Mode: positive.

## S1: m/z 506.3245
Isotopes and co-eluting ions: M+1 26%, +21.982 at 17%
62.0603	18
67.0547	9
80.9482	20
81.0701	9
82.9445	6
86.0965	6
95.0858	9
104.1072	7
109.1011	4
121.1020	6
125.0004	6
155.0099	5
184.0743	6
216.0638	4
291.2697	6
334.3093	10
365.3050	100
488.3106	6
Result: The ion is C25H49NO7P+. Estimated probability 1.00. Retention time: 16.1 min. Energy setting: 32.
Peaks: 365.3050 C23H41O3+; 216.0638 C5H15NO6P+; 184.0743 C5H15NO4P+; 155.0099 C3H8O5P+; 125.0004 C2H6O4P+; 121.1020 C9H13+; 109.1011 C8H13+; 104.1072 C5H14NO+; 95.0858 C7H11+; 86.0965 C5H12N+; 81.0701 C6H9+; 67.0547 C5H7+; 62.0603 C2H8NO+

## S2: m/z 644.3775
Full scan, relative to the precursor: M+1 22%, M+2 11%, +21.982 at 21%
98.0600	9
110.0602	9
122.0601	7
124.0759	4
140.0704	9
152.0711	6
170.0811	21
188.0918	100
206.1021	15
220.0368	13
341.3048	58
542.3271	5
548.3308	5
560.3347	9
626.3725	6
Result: Likely formula C29H58NO12P ([M+H]+, ion C29H59NO12P+). Estimated probability 0.96. Retention time: 16.1 min. Energy setting: 32.
Peaks: 560.3347 C28H51NO8P+ (CH8O4 lost); 341.3048 C21H41O3+; 220.0368 C7H11NO5P+; 206.1021 C8H16NO5+; 188.0918 C8H14NO4+; 170.0811 C8H12NO3+; 152.0711 C8H10NO2+; 140.0704 C7H10NO2+; 124.0759 C7H10NO+; 122.0601 C7H8NO+; 110.0602 C6H8NO+; 98.0600 C5H8NO+
Structure candidates for C29H58NO12P [M+H]+, most likely first: CCCCCCCCCCCCCCCCCC(=O)OCC(O)COP(=O)(O)OCCNCC1(O)OCC(O)C(O)C1O, p=9%; CCCCCCCCCCCCCCCCCC(=O)OC(CO)COP(=O)(O)OCCNCC1(O)OCC(O)C(O)C1O, p=4%; none of these, p=87%

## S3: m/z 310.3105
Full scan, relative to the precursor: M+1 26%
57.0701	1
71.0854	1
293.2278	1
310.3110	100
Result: The ion is C20H40NO+. Estimated probability 0.98. Retention time: 16.3 min. Energy setting: 32.
Peaks: 310.3110 C20H40NO+ precursor; 71.0854 C5H11+; 57.0701 C4H9+

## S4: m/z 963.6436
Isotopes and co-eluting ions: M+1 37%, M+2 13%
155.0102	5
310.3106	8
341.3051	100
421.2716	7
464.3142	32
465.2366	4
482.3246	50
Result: The ion is C46H97N2O14P2+. Estimated probability 0.96. Retention time: 16.3 min. Energy setting: 32.
Peaks: 482.3246 C23H49NO7P+; 464.3142 C23H47NO6P+; 421.2716 C21H42O6P+; 341.3051 C21H41O3+; 310.3106 C20H40NO+; 155.0102 C3H8O5P+

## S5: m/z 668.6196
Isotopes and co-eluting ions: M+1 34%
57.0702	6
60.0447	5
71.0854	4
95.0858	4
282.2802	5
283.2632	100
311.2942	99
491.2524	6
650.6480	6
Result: The ion is C41H82NO5+. Estimated probability 0.98. Retention time: 16.4 min. Energy setting: 32.
Peaks: 311.2942 C20H39O2+; 283.2632 C18H35O2+; 282.2802 C18H36NO+; 95.0858 C7H11+; 71.0854 C5H11+; 57.0702 C4H9+

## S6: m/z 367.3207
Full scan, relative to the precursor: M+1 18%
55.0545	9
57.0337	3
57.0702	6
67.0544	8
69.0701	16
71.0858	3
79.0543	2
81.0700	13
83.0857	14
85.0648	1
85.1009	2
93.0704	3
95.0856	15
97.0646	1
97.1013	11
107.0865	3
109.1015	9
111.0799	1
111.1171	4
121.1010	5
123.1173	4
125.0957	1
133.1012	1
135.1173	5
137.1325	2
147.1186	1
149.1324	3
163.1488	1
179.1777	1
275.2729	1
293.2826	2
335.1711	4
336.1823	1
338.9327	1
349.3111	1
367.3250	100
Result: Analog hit: MG 18:1 | [M+H-H2O]+ | delta +28.0313 | +C2H4. That gives C23H43O3+. Suggests C2H4 more (chain two carbons longer, or two methyls). Retention time: 16.4 min. Energy setting: 32.
Peaks: 367.3250 C23H43O3+ precursor; 349.3111 C23H41O2+ (H2O lost); 275.2729 C20H35+ (C3H8O3 lost); 163.1488 C12H19+; 149.1324 C11H17+; 137.1325 C10H17+; 135.1173 C10H15+; 133.1012 C10H13+; 125.0957 C8H13O+; 123.1173 C9H15+; 121.1010 C9H13+; 111.1171 C8H15+; 111.0799 C7H11O+; 109.1015 C8H13+; 107.0865 C8H11+; 97.1013 C7H13+; 97.0646 C6H9O+; 95.0856 C7H11+; 93.0704 C7H9+; 85.1009 C6H13+; 85.0648 C5H9O+; 83.0857 C6H11+; 81.0700 C6H9+; 79.0543 C6H7+; 71.0858 C5H11+; 69.0701 C5H9+; 67.0544 C5H7+; 57.0702 C4H9+; 57.0337 C3H5O+; 55.0545 C4H7+

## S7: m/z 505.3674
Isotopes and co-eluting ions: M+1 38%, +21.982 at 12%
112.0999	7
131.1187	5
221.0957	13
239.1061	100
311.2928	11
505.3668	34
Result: Likely formula C26H52N2O5S ([M+H]+, ion C26H53N2O5S+). Estimated probability 0.96. Retention time: 16.4 min. Energy setting: 32.
Peaks: 505.3668 C26H53N2O5S+ precursor; 131.1187 C6H15N2O+
Structure candidates for C26H52N2O5S [M+H]+, most likely first: CCCCCCCCCCCCCCCCCC(=O)OCCN1CCN(CCS(=O)(=O)O)CC1 (in silico), p=21%; none of these, p=79%

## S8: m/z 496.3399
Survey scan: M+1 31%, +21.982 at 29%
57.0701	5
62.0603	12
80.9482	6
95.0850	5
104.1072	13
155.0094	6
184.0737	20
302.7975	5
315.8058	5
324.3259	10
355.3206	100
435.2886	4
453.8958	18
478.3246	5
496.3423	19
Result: The ion is C24H51NO7P+. Estimated probability 1.00. Retention time: 16.4 min. Energy setting: 32.
Peaks: 496.3423 C24H51NO7P+ precursor; 435.2886 C22H44O6P+ (C2H7NO lost); 355.3206 C22H43O3+; 324.3259 C21H42NO+; 184.0737 C5H15NO4P+; 104.1072 C5H14NO+; 95.0850 C7H11+; 62.0603 C2H8NO+; 57.0701 C4H9+

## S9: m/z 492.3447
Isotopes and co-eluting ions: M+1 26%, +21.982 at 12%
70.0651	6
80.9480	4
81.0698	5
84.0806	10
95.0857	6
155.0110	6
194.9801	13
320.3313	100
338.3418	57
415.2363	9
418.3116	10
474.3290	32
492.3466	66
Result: [M+H]+ of LPE O-20:2, C25H50NO6P. Estimated probability 0.92. Retention time: 16.6 min. Energy setting: 32.
Peaks: 492.3466 C25H51NO6P+ precursor; 338.3418 C22H44NO+; 320.3313 C22H42N+; 155.0110 C3H8O5P+; 95.0857 C7H11+; 84.0806 C5H10N+; 81.0698 C6H9+; 70.0651 C4H8N+

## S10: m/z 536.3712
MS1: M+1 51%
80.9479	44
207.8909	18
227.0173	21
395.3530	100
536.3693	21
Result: The ion is C27H55NO7P+. Estimated probability 0.97. Retention time: 16.8 min. Energy setting: 32.
Peaks: 536.3693 C27H55NO7P+ precursor; 395.3530 C25H47O3+

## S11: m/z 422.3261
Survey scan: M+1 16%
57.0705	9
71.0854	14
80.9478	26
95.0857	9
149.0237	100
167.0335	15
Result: Likely formula C25H40O4 ([M+NH4]+, ion C25H44NO4+). Class: Benzene and substituted derivatives. Estimated probability 0.92. Retention time: 16.9 min. Energy setting: 32.
Peaks: 167.0335 C8H7O4+; 149.0237 C8H5O3+; 95.0857 C7H11+; 71.0854 C5H11+; 57.0705 C4H9+

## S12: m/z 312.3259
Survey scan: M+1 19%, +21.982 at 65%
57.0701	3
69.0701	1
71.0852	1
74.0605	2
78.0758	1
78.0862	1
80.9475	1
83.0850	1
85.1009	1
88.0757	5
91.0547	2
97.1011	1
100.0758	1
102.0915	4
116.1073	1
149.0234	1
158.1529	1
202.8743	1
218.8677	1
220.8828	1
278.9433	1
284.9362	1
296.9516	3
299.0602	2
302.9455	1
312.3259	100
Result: Likely formula C20H41NO ([M+H]+, ion C20H42NO+). Estimated probability 0.98. Retention time: 17.0 min. Energy setting: 32.
Peaks: 312.3259 C20H42NO+ precursor; 116.1073 C6H14NO+; 102.0915 C5H12NO+; 100.0758 C5H10NO+; 97.1011 C7H13+; 88.0757 C4H10NO+; 85.1009 C6H13+; 83.0850 C6H11+; 74.0605 C3H8NO+; 71.0852 C5H11+; 69.0701 C5H9+; 57.0701 C4H9+
Structure candidates for C20H41NO [M+H]+, most likely first: Icosanamide, CCCCCCCCCCCCCCCCCCCC(N)=O, p=48%; none of these, p=52%

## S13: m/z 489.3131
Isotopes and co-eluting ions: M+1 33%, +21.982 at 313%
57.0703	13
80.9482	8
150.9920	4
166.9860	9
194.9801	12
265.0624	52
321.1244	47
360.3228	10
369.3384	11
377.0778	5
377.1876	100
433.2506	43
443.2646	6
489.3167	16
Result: Likely formula C29H45O4P ([M+H]+, ion C29H46O4P+). Estimated probability 0.92. Retention time: 17.1 min. Energy setting: 32.
Peaks: 489.3167 C29H46O4P+ precursor; 433.2506 C25H38O4P+ (C4H8 lost); 377.1876 C21H30O4P+; 321.1244 C17H22O4P+; 265.0624 C13H14O4P+; 57.0703 C4H9+
Structure candidates for C29H45O4P [M+H]+, most likely first: bis(2,4-ditert-butylphenyl) methyl phosphate, COP(=O)(Oc1ccc(C(C)(C)C)cc1C(C)(C)C)Oc1ccc(C(C)(C)C)cc1C(C)(C)C, p=30%; Cc1cc(C(C)(C)C)c(OP(=O)(O)Oc2ccc(C(C)(C)C)cc2C(C)(C)C)c(C(C)(C)C)c1 (in silico), p=8%; none of these, p=62%

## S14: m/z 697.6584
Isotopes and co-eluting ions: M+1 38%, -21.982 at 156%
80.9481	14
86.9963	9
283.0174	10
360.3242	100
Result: The ion is C44H86N2NaO2+. This ion alone may not settle the call. Estimated probability 0.97. Retention time: 17.1 min. Energy setting: 32.
Peaks: 360.3242 C22H43NNaO+

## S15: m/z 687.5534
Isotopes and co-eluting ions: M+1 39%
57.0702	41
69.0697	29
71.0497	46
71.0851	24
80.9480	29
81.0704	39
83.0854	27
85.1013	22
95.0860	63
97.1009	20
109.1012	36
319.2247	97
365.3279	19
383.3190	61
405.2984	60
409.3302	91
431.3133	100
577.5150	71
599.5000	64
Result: Likely formula C41H76O6 ([M+Na]+, ion C41H76NaO6+). Class: Glycerolipids. Estimated probability 0.95. Retention time: 17.2 min. Energy setting: 32.
Peaks: 599.5000 C37H68NaO4+ (C4H8O2 lost); 577.5150 C35H70NaO4+; 431.3133 C25H44NaO4+; 405.2984 C23H42NaO4+; 319.2247 C18H32NaO3+; 109.1012 C8H13+; 97.1009 C7H13+; 95.0860 C7H11+; 85.1013 C6H13+; 83.0854 C6H11+; 81.0704 C6H9+; 71.0851 C5H11+; 71.0497 C4H7O+; 69.0697 C5H9+; 57.0702 C4H9+

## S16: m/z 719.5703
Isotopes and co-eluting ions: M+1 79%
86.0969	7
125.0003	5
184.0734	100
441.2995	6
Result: Likely formula C39H79N2O7P ([M+H]+, ion C39H80N2O7P+). Estimated probability 0.91. Retention time: 17.2 min. Energy setting: 32.
Peaks: 441.2995 C21H46O7P+; 184.0734 C5H15NO4P+; 125.0003 C2H6O4P+; 86.0969 C5H12N+

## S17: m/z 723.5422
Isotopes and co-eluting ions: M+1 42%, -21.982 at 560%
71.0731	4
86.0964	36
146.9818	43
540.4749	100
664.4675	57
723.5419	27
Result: The ion is C39H77N2NaO6P+. Class: Sphingolipids. Estimated probability 0.99. Retention time: 17.5 min. Energy setting: 32.
Peaks: 723.5419 C39H77N2NaO6P+ precursor; 664.4675 C36H68NNaO6P+ (C3H9N lost); 540.4749 C34H63NNaO2+; 146.9818 C2H5NaO4P+; 86.0964 C5H12N+

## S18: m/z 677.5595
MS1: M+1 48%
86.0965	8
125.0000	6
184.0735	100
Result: Likely formula C37H77N2O6P ([M+H]+, ion C37H78N2O6P+). Estimated probability 0.93. Retention time: 17.6 min. Energy setting: 32.
Peaks: 184.0735 C5H15NO4P+; 125.0000 C2H6O4P+; 86.0965 C5H12N+

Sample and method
Organism or sample type: Homo sapiens
Acquired on: Thermo Q Exactive HF-X Orbitrap
Sample: material: seminal plasma; birth outcome: Not-live birth; clinical group: normal semen quality; seminal quality: NSQ; chromatography: Reversed phase; Acquity UPLC HSS T3 C18 (100 x 2.1mm, 1.8um)
Study: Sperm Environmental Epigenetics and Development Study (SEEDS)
